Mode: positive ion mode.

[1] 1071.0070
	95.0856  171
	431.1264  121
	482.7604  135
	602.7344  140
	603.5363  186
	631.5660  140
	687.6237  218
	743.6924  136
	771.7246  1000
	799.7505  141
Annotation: Tentative composition C69H132NO6+.
Peak assignments: 95.0856 = C7H11+; 603.5363 = C39H71O4+; 631.5660 = C41H75O4+; 743.6924 = C49H91O4+; 771.7246 = C51H95O4+

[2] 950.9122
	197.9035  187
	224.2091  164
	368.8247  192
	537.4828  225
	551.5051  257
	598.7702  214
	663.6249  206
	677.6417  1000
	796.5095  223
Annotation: triacylglycerol; TG 57:0; C60H116O6; [M+NH4]+.
Peak assignments: 551.5051 = C35H67O4+; 677.6417 = C44H85O4+

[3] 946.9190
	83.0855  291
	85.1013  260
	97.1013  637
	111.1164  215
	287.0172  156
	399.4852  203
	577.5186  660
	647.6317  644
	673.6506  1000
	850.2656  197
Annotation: Tentative composition C61H120NO5+.
Peak assignments: 83.0855 = C6H11+; 85.1013 = C6H13+; 97.1013 = C7H13+; 111.1164 = C8H15+; 577.5186 = C37H69O4+; 647.6317 = C43H83O3+; 673.6506 = C45H85O3+

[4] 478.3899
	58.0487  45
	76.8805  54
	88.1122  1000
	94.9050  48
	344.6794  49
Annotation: Composition C29H52NO4+; not identified further.
Peak assignments: 88.1122 = C5H14N+

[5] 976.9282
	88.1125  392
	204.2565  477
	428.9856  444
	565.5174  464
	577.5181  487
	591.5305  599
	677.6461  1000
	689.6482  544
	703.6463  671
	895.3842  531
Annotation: Composition C62H122NO6+; not identified further. Likely class: Glycerolipids.
Peak assignments: 565.5174 = C36H69O4+; 577.5181 = C37H69O4+; 677.6461 = C44H85O4+; 689.6482 = C45H85O4+; 703.6463 = C45H85NO4+•

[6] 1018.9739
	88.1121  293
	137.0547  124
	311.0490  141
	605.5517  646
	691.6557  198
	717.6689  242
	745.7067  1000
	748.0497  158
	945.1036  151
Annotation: Formula only (level 4): ion C65H128NO6+; adduct uncertain.
Peak assignments: 88.1121 = C5H14N+; 605.5517 = C39H73O4+; 745.7067 = C49H93O4+

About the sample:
Source: Homo sapiens
Instrument: Thermo Q Exactive Orbitrap
Preparation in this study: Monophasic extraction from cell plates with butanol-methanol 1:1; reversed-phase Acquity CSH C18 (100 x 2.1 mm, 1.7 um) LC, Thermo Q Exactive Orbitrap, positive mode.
Genotype: wild type control
Material: prostate cancer cells
Strain: 22Rv1
Extract: butanol-methanol 1:1
Sample: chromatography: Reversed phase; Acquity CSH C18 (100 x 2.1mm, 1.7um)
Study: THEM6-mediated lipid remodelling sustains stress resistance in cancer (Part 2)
